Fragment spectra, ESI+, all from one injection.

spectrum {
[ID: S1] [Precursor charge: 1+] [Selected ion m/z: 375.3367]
69.070|24% <C5H9+>
70.065|15% <C4H8N+>
72.081|100% <C4H10N+>
84.081|67% <C5H10N+>
86.096|22% <C5H12N+>
98.096|3%
105.070|3%
120.081|5% <C8H10N+>
129.102|3%
138.128|16% <C9H16N+>
140.143|59% <C9H18N+>
146.060|3%
169.170|24% <C10H21N2+>
290.247|17% <C19H32NO+ loss of C5H11N>
304.263|13% <C20H34NO+ loss of C4H9N>
331.177|8%
358.310|3%
375.337|86% <C24H43N2O+ (precursor)>
}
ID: C24H43N2O+; most likely C24H42N2O as [M+H]+. No structure assigned. It comes off at 195 s.

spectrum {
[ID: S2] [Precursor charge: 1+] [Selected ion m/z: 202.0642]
59.061|3% <C2H7N2+ loss of C5H5NO2S>
95.060|2%
96.068|2%
97.076|2%
100.021|4% <C4H6NS+ loss of C3H6N2O2>
114.037|6% <C5H8NS+ loss of C2H4N2O2>
123.079|2%
127.032|4% <C5H7N2S+ loss of C2H5NO2>
128.040|79%
129.048|6% <C5H9N2S+ loss of C2H3NO2>
139.032|12% <C6H7N2S+ loss of CH5NO2>
141.048|74% <C6H9N2S+ loss of CH3NO2>
145.060|3%
156.059|26% <C6H10N3S+ loss of CH2O2>
157.043|7% <C6H9N2OS+ loss of CH3NO>
167.027|8% <C7H7N2OS+ loss of H2O + NH3>
185.038|52% <C7H9N2O2S+ loss of NH3>
202.064|100% <C7H12N3O2S+ (precursor)>
}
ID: Composition C7H12N3O2S+; not identified further. It comes off at 196 s.

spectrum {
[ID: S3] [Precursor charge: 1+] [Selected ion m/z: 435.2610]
70.065|37% <C4H8N+>
72.081|100% <C4H10N+>
84.044|7% <C4H6NO+>
84.081|12% <C5H10N+>
86.096|85% <C5H12N+>
110.071|5% <C5H8N3+>
116.070|7% <C5H10NO2+>
120.081|33% <C8H10N+>
127.032|9%
129.102|15% <C6H13N2O+>
143.118|37% <C7H15N2O+>
159.083|6%
160.087|6% <C9H10N3+>
166.086|11% <C9H12NO2+>
171.113|31% <C8H15N2O2+>
225.160|6% <C12H21N2O2+>
265.154|17% <C14H21N2O3+ loss of C8H14N2O2>
270.181|6% <C13H24N3O3+ loss of C9H11NO2>
}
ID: C22H35N4O5+; most likely C22H34N4O5 as [M+H]+. No structure assigned. It comes off at 197 s.

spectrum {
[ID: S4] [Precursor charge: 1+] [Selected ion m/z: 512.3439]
70.065|39% <C4H8N+>
72.081|28% <C4H10N+>
84.044|8% <C4H6NO+>
84.081|18% <C5H10N+>
86.096|100% <C5H12N+>
110.071|7% <C5H8N3+>
116.070|22% <C5H10NO2+>
120.081|14% <C8H10N+>
127.032|8%
129.102|15% <C6H13N2O+>
143.118|25% <C7H15N2O+>
171.113|62% <C8H15N2O2+>
199.180|10% <C11H23N2O+>
202.064|6% <C15H8N+>
229.155|8% <C11H21N2O3+>
239.175|10% <C13H23N2O2+>
284.197|45% <C14H26N3O3+>
397.281|6% <C20H37N4O4+ loss of C5H9NO2>
}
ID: C25H46N5O6+; most likely C25H45N5O6 as [M+H]+. No structure assigned. It comes off at 197 s.

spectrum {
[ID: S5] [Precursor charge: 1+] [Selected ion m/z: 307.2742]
70.065|2%
72.081|100% <C4H10N+>
84.081|37% <C5H10N+>
101.107|4% <C5H13N2+>
290.247|20% <C19H32NO+ loss of NH3>
307.274|56% <C19H35N2O+ (precursor)>
}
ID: C19H35N2O+; most likely C19H34N2O as [M+H]+. No structure assigned. It comes off at 200 s.
Structure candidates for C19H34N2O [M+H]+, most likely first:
- CC(C)=CCCC(C)=CCCC(C)=CC(=O)NCCCCN (in silico) (0.12)
- none of these (0.88)

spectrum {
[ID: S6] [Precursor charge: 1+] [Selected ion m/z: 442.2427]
70.065|32% <C4H8N+>
72.045|23% <C3H6NO+>
72.081|18% <C4H10N+>
76.039|14% <C2H6NO2+>
84.081|17% <C5H10N+>
86.096|54% <C5H12N+>
88.039|21% <C3H6NO2+>
102.055|16% <C4H8NO2+>
118.050|100% <C4H8NO3+>
120.081|14% <C8H10N+>
129.102|13%
140.070|13% <C7H10NO2+>
142.050|14% <C6H8NO3+>
156.102|22% <C8H14NO2+>
184.073|49% <C9H12O4+•>
244.118|14% <C11H18NO5+ loss of C11H18O3>
254.139|48% <C13H20NO4+ loss of C9H16O4>
442.241|55% <C22H36NO8+ (precursor)>
}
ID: Precursor ion composition C22H36NO8+; no structure assigned. It comes off at 201 s.

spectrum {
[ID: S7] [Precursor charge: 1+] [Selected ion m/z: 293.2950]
69.070|2%
72.081|20% <C4H10N+>
84.081|6% <C5H10N+>
86.096|30% <C5H12N+>
98.096|6% <C6H12N+ loss of C13H25N>
120.081|100% <C8H10N+ loss of C11H27N>
137.046|36%
146.117|28%
180.102|3%
222.221|10% <C15H28N+ loss of C4H9N>
224.237|3%
233.165|3%
276.269|7% <C19H34N+ loss of NH3>
293.295|58% <C19H37N2+ (precursor)>
}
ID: Composition C19H37N2+; not identified further. It comes off at 202 s.

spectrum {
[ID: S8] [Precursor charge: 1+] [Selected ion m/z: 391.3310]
69.070|15% <C5H9+>
70.065|23% <C4H8N+>
72.081|54% <C4H10N+>
84.081|100% <C5H10N+>
86.096|43% <C5H12N+>
98.096|18% <C6H12N+>
100.112|11% <C6H14N+>
120.080|5% <C8H10N+>
122.071|6%
138.128|55% <C9H16N+>
140.143|3%
149.023|6%
152.143|3%
169.170|70% <C10H21N2+>
302.247|4% <C20H32NO+ loss of C4H11NO>
373.199|18%
373.321|10% <C24H41N2O+ loss of H2O>
391.331|57% <C24H43N2O2+ (precursor)>
}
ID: Composition C24H43N2O2+; not identified further. It comes off at 208 s.

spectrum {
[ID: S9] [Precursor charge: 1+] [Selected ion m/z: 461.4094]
69.070|14% <C5H9+>
70.065|7% <C4H8N+>
72.081|53% <C4H10N+>
86.096|3%
109.101|5% <C8H13+>
121.101|3%
135.117|3%
138.127|4% <C9H16N+>
140.143|100% <C9H18N+>
156.138|11% <C9H18NO+>
177.163|3%
225.232|2%
322.274|7% <C20H36NO2+ loss of C9H17N>
461.410|10% <C29H53N2O2+ (precursor)>
}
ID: C29H53N2O2+; most likely C29H52N2O2 as [M+H]+. No structure assigned. It comes off at 209 s.

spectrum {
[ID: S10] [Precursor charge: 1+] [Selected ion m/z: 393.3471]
69.070|15% <C5H9+>
70.065|8% <C4H8N+>
72.081|100% <C4H10N+>
84.081|11% <C5H10N+>
86.096|19% <C5H12N+>
95.085|9% <C7H11+>
107.085|7% <C8H11+>
109.101|18% <C8H13+>
121.101|13% <C9H13+>
135.116|11% <C10H15+>
140.143|28% <C9H18N+>
157.170|44% <C9H21N2+>
169.170|5% <C10H21N2+>
177.163|17% <C13H21+>
191.179|6% <C14H23+>
322.274|17% <C20H36NO2+ loss of C4H9N>
375.336|10% <C24H43N2O+ loss of H2O>
393.347|99% <C24H45N2O2+ (precursor)>
}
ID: Composition C24H45N2O2+; not identified further. It comes off at 209 s.

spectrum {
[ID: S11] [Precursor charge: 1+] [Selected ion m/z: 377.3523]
69.070|21% <C5H9+>
70.065|8% <C4H8N+>
72.081|76% <C4H10N+>
81.070|3%
84.081|36% <C5H10N+>
86.096|5% <C5H12N+>
95.085|4% <C7H11+>
98.096|19% <C6H12N+>
101.107|2%
109.101|4% <C8H13+>
133.101|3%
138.127|5% <C9H16N+>
140.143|8% <C9H18N+>
147.116|3%
169.170|6% <C10H21N2+>
306.279|22% <C20H36NO+ loss of C4H9N>
309.290|3%
377.352|100% <C24H45N2O+ (precursor)>
}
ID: C24H45N2O+; most likely C24H44N2O as [M+H]+. No structure assigned. It comes off at 209 s.

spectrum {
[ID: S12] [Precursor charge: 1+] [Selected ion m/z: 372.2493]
57.070|7% <C4H9+>
67.054|3%
69.070|6% <C5H9+>
70.065|4%
72.081|3%
76.039|3%
84.081|100% <C5H10N+>
85.065|14% <C5H9O+>
86.096|93% <C5H12N+>
96.044|3%
101.107|4%
105.070|4% <C8H9+>
129.102|80% <C6H13N2O+>
130.086|95% <C6H12NO2+>
147.113|70% <C6H15N2O2+>
184.073|4%
198.149|31% <C11H20NO2+ loss of C7H14N2O3>
372.249|88% <C18H34N3O5+ (precursor)>
}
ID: C18H34N3O5+; most likely C18H33N3O5 as [M+H]+. No structure assigned. It comes off at 212 s.

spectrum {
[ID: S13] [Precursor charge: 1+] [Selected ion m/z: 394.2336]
69.070|6% <C5H9+>
70.065|12% <C4H8N+>
72.081|13% <C4H10N+>
79.054|5% <C6H7+>
81.070|6% <C6H9+>
84.081|11% <C5H10N+>
86.096|20% <C5H12N+>
104.107|6% <C5H14NO+>
114.091|8% <C6H12NO+>
116.107|25% <C6H14NO+>
120.081|12% <C8H10N+>
127.032|8%
132.102|14% <C6H14NO2+>
176.107|8% <C11H14NO+>
184.073|9%
376.174|5%
376.222|100% <C20H30N3O4+ loss of H2O>
394.232|55% <C20H32N3O5+ (precursor)>
}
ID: Ion formula probably C20H32N3O5+. It comes off at 213 s.

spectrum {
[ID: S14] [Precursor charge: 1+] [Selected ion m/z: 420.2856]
55.055|2% <C4H7+>
67.055|2% <C5H7+>
70.065|2% <C4H8N+>
79.054|2% <C6H7+>
81.070|4% <C6H9+>
83.060|3% <C4H7N2+>
83.086|2% <C6H11+>
86.096|2% <C5H12N+>
91.054|2% <C7H7+>
93.070|3% <C7H9+>
95.060|32% <C5H7N2+>
97.101|2% <C7H13+>
112.087|36% <C5H10N3+>
113.071|10% <C5H9N2O+>
125.096|2% <C8H13O+>
391.259|2% <C22H35N2O4+ loss of CH3N>
403.259|7% <C23H35N2O4+ loss of NH3>
420.285|100% <C23H38N3O4+ (precursor)>
}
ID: C23H38N3O4+; most likely C23H37N3O4 as [M+H]+. No structure assigned. It comes off at 214 s.

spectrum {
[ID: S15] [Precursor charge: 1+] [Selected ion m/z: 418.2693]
70.065|7% <C4H8N+>
72.081|9% <C4H10N+>
79.054|10% <C6H7+>
86.096|12% <C5H12N+>
93.070|12% <C7H9+>
95.060|32% <C5H7N2+>
104.107|7% <C5H14NO+>
105.070|6% <C8H9+>
107.049|7% <C7H7O+>
111.044|5% <C6H7O2+>
112.087|27% <C5H10N3+>
120.080|6% <C8H10N+>
127.032|8%
146.981|6%
162.019|6%
168.077|10% <C7H10N3O2+>
401.244|7% <C23H33N2O4+ loss of NH3>
418.269|100% <C23H36N3O4+ (precursor)>
}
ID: Ion formula probably C23H36N3O4+. It comes off at 215 s.

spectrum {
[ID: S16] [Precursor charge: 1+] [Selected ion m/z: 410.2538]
76.039|46% <C2H6NO2+>
81.070|10% <C6H9+>
84.081|14% <C5H10N+>
86.096|14% <C5H12N+>
93.070|12% <C7H9+>
95.085|20% <C7H11+>
102.055|34% <C4H8NO2+>
130.086|54% <C6H12NO2+>
142.122|100% <C8H16NO+>
146.045|17% <C5H8NO4+>
146.081|10% <C6H12NO3+>
156.102|15% <C8H14NO2+>
170.117|27% <C9H16NO2+>
188.128|97% <C9H18NO3+>
198.112|11% <C10H16NO3+>
230.138|16% <C11H20NO4+ loss of C11H16O2>
392.210|9%
410.256|21% <C22H36NO6+ (precursor)>
}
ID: Precursor ion composition C22H36NO6+; no structure assigned. It comes off at 220 s.

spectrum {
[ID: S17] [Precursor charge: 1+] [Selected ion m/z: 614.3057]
70.065|21% <C4H8N+>
72.081|13% <C4H10N+>
84.045|5% <C4H6NO+>
84.081|12% <C5H10N+>
86.096|85% <C5H12N+>
104.107|15% <C5H14NO+>
120.081|10% <C8H10N+>
129.102|7%
131.086|5% <C10H11+>
146.982|18% <C2H5NaO4P+>
184.074|17%
202.064|6%
265.106|26%
266.114|11%
375.214|9%
431.240|100%
555.231|15% <C25H41NaO10P+ loss of C3H9N>
614.302|8% <C28H50NNaO10P+ (precursor)>
}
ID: C28H50NNaO10P+; most likely C28H50NO10P as [M+Na]+. No structure assigned. It comes off at 223 s.
Structure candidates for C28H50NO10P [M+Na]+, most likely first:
- 2-(prostaglandin E2)-glycero-3-phosphocholine, CCCCCC(O)C=CC1C(O)CC(=O)C1CC=CCCCC(=O)OC(CO)COP(=O)([O-])OCC[N+](C)(C)C (0.06)
- 2-(prostaglandin H2)-glycero-3-phosphocholine, CCCCCC(O)C=CC1C2CC(OO2)C1CC=CCCCC(=O)OC(CO)COP(=O)([O-])OCC[N+](C)(C)C (0.05)
- none of these (0.89)

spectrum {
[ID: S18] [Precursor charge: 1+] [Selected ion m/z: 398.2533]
60.081|15% <C3H10N+>
67.055|11% <C5H7+>
79.054|12% <C6H7+>
81.070|23% <C6H9+>
85.028|47% <C4H5O2+>
91.054|11% <C7H7+>
93.070|20% <C7H9+>
95.085|11% <C7H11+>
102.055|8% <C4H8NO2+>
105.070|11% <C8H9+>
107.085|16% <C8H11+>
109.065|8% <C7H9O+>
109.101|8% <C8H13+>
117.070|9% <C9H9+>
133.101|16% <C10H13+>
135.117|7% <C10H15+>
159.117|11% <C12H15+>
398.255|100% <C21H36NO6+ (precursor)>
}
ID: [M+H]+ of CAR 14:3;O2, C21H35NO6 (rule-based lipid annotation). It comes off at 224 s.

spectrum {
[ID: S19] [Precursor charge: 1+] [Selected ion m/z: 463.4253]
69.070|12% <C5H9+>
70.065|12% <C4H8N+>
72.081|100% <C4H10N+>
81.070|29% <C6H9+>
84.081|7% <C5H10N+>
95.086|10% <C7H11+>
105.070|6% <C8H9+>
107.085|11% <C8H11+>
109.101|14% <C8H13+>
123.117|5% <C9H15+>
125.096|20% <C8H13O+>
138.128|11% <C9H16N+>
140.143|13% <C9H18N+>
147.116|8% <C11H15+>
155.081|11% <C7H11N2O2+>
208.206|26% <C14H26N+>
221.190|14% <C15H25O+>
310.274|42% <C19H36NO2+ loss of C10H19N>
}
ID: Composition C29H55N2O2+; not identified further. It comes off at 230 s.

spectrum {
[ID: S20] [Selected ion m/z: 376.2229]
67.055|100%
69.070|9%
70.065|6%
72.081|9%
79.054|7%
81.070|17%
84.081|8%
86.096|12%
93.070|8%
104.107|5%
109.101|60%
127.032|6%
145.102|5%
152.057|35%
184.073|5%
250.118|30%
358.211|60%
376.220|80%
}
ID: Not annotated. It comes off at 231 s.

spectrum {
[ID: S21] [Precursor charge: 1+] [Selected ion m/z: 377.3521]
69.070|23% <C5H9+>
70.065|10% <C4H8N+>
72.081|66% <C4H10N+>
84.081|67% <C5H10N+>
86.096|9% <C5H12N+>
95.085|2%
98.096|35% <C6H12N+>
100.112|3% <C6H14N+>
101.107|7% <C5H13N2+>
119.085|2%
138.127|13% <C9H16N+>
140.143|4% <C9H18N+>
156.138|4% <C9H18NO+>
169.170|18% <C10H21N2+>
288.268|3% <C20H34N+ loss of C4H11NO>
290.284|3%
306.279|10% <C20H36NO+ loss of C4H9N>
377.352|100% <C24H45N2O+ (precursor)>
}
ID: C24H45N2O+; most likely C24H44N2O as [M+H]+. No structure assigned. It comes off at 232 s.

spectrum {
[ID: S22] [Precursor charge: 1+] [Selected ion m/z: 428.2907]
69.070|7% <C5H9+>
70.065|7% <C4H8N+>
72.081|7% <C4H10N+>
79.054|6% <C6H7+>
86.096|8% <C5H12N+>
88.039|7% <C3H6NO2+>
91.054|11% <C7H7+>
93.070|7% <C7H9+>
95.060|43% <C5H7N2+>
105.070|10% <C8H9+>
107.049|6% <C7H7O+>
112.087|52% <C5H10N3+>
113.071|7% <C5H9N2O+>
117.070|9% <C9H9+>
118.086|11% <C5H12NO2+>
140.143|6% <C9H18N+>
390.196|7%
428.292|100% <C25H38N3O3+ (precursor)>
}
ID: Ion formula probably C25H38N3O3+. It comes off at 234 s.

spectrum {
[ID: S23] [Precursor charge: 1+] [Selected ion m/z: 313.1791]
81.070|17% <C6H9+>
91.054|13% <C7H7+>
105.070|16% <C8H9+>
109.064|14%
119.085|16% <C9H11+ loss of C11H14O3>
131.086|14% <C10H11+ loss of C10H14O3>
135.080|13% <C9H11O+ loss of C11H14O2>
143.085|17% <C11H11+ loss of C9H14O3>
145.101|13% <C11H13+ loss of C9H12O3>
147.080|17% <C10H11O+ loss of C10H14O2>
155.085|14% <C12H11+ loss of C8H14O3>
169.101|13% <C13H13+ loss of C7H12O3>
171.117|13% <C13H15+ loss of C7H10O3>
183.117|17% <C14H15+ loss of C6H10O3>
185.096|16% <C13H13O+ loss of C7H12O2>
199.111|14%
295.169|35% <C20H23O2+ loss of H2O>
313.180|100% <C20H25O3+ (precursor)>
}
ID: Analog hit: prostaglandin J2 | CCCCCC(O)C=CC1=C(C=CCCCCC(=O)O)CCC1=O | [M+H-H2O]+ | delta -4.0313 | -H4. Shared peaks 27, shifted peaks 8. That gives C20H25O3+. Treat the relationship as a lead only. It comes off at 237 s.

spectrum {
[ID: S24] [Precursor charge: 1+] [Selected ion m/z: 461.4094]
69.070|12% <C5H9+>
70.065|17% <C4H8N+>
72.081|56% <C4H10N+>
80.050|5% <C5H6N+>
84.081|8% <C5H10N+>
98.096|11% <C6H12N+>
110.060|4% <C6H8NO+>
126.055|5% <C6H8NO2+>
127.033|7%
138.127|15% <C9H16N+>
140.143|36% <C9H18N+>
146.081|13%
154.122|12% <C9H16NO+>
156.138|100% <C9H18NO+>
253.227|5% <C15H29N2O+>
322.274|8% <C20H36NO2+ loss of C9H17N>
443.292|6%
461.410|23% <C29H53N2O2+ (precursor)>
}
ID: Composition C29H53N2O2+; not identified further. It comes off at 239 s.

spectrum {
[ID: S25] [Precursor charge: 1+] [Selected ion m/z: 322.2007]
67.055|13% <C5H7+>
79.054|7% <C6H7+>
81.070|11% <C6H9+>
85.028|100% <C4H5O2+>
88.039|60% <C3H6NO2+>
91.054|8% <C7H7+>
93.070|10% <C7H9+>
95.049|16% <C6H7O+>
105.070|14% <C8H9+>
114.091|7% <C6H12NO+>
119.085|9% <C9H11+>
131.085|7% <C10H11+ loss of C8H17NO4>
161.096|28% <C11H13O+ loss of C7H15NO3>
179.107|22% <C11H15O2+ loss of C7H13NO2>
184.073|6%
263.127|37% <C15H19O4+ loss of C3H9N>
304.230|8%
322.201|72% <C18H28NO4+ (precursor)>
}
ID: Composition C18H28NO4+; not identified further. It comes off at 241 s.

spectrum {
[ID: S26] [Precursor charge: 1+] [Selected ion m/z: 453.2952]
60.045|11% <C2H6NO+>
69.070|11% <C5H9+>
80.050|25% <C5H6N+>
86.096|11% <C5H12N+>
90.055|10% <C3H8NO2+>
96.044|10% <C5H6NO+>
98.060|14% <C5H8NO+>
110.060|23% <C6H8NO+>
126.055|18% <C6H8NO2+>
128.070|10% <C6H10NO2+>
146.081|100% <C6H12NO3+>
163.108|25% <C6H15N2O3+>
337.212|17% <C18H29N2O4+ loss of C6H12O2>
341.208|10% <C17H29N2O5+ loss of C7H12O>
355.221|23% <C18H31N2O5+ loss of C6H10O>
417.274|17% <C24H37N2O4+ loss of 2 H2O>
435.285|21% <C24H39N2O5+ loss of H2O>
453.291|18% <C24H41N2O6+ (precursor)>
}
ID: Composition C24H41N2O6+; not identified further. It comes off at 242 s.

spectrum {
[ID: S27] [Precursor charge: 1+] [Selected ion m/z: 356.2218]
76.039|78% <C2H6NO2+>
91.054|33% <C7H7+>
93.070|34% <C7H9+>
95.085|31% <C7H11+>
105.070|34% <C8H9+>
129.070|35% <C10H9+>
131.085|32% <C10H11+>
143.085|36% <C11H11+>
155.085|42% <C12H11+>
157.101|38% <C12H13+ loss of C10H17NO3>
169.101|52% <C13H13+ loss of C9H17NO3>
171.117|38% <C13H15+ loss of C9H15NO3>
183.117|49% <C14H15+ loss of C8H15NO3>
197.132|57% <C15H17+ loss of C7H13NO3>
239.179|56% <C18H23+ loss of C4H7NO3>
263.179|64% <C20H23+ loss of C2H7NO3>
281.190|100% <C20H25O+ loss of C2H5NO2>
356.222|85% <C22H30NO3+ (precursor)>
}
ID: Ion formula probably C22H30NO3+. It comes off at 243 s.

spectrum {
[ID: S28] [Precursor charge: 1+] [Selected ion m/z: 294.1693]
76.039|100% <C2H6NO2+>
79.054|48% <C6H7+>
81.070|46% <C6H9+>
91.054|52% <C7H7+>
93.070|50% <C7H9+>
105.070|33% <C8H9+ loss of C8H15NO4>
107.085|30% <C8H11+ loss of C8H13NO4>
109.065|25% <C7H9O+ loss of C9H15NO3>
117.070|99% <C9H9+ loss of C7H15NO4>
129.069|26% <C10H9+ loss of C6H15NO4>
131.085|70% <C10H11+ loss of C6H13NO4>
135.080|35% <C9H11O+ loss of C7H13NO3>
141.070|38% <C11H9+ loss of C5H15NO4>
157.101|62% <C12H13+ loss of C4H11NO4>
159.117|42% <C12H15+ loss of C4H9NO4>
173.132|54% <C13H17+ loss of C3H7NO4>
183.117|46% <C14H15+ loss of C2H9NO4>
201.127|46% <C14H17O+ loss of C2H7NO3>
}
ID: Composition C16H24NO4+; not identified further. Class: Carboxylic acids and derivatives. It comes off at 246 s.

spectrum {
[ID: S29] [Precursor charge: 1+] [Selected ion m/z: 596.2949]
67.054|3%
69.070|7% <C5H9+>
71.073|4%
79.054|4%
86.096|73% <C5H12N+>
91.054|5% <C7H7+>
104.107|46% <C5H14NO+>
120.081|4%
143.085|4%
145.101|5% <C11H13+>
146.982|58% <C2H5NaO4P+>
155.063|5%
184.073|20%
187.111|3%
265.106|16%
413.229|100%
537.221|30% <C25H39NaO9P+ loss of C3H9N>
596.294|7% <C28H48NNaO9P+ (precursor)>
}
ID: C28H48NNaO9P+; most likely C28H48NO9P as [M+Na]+. No structure assigned. It comes off at 248 s.

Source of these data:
Source given for the study: environmental samples
Instrument: Q Exactive
Study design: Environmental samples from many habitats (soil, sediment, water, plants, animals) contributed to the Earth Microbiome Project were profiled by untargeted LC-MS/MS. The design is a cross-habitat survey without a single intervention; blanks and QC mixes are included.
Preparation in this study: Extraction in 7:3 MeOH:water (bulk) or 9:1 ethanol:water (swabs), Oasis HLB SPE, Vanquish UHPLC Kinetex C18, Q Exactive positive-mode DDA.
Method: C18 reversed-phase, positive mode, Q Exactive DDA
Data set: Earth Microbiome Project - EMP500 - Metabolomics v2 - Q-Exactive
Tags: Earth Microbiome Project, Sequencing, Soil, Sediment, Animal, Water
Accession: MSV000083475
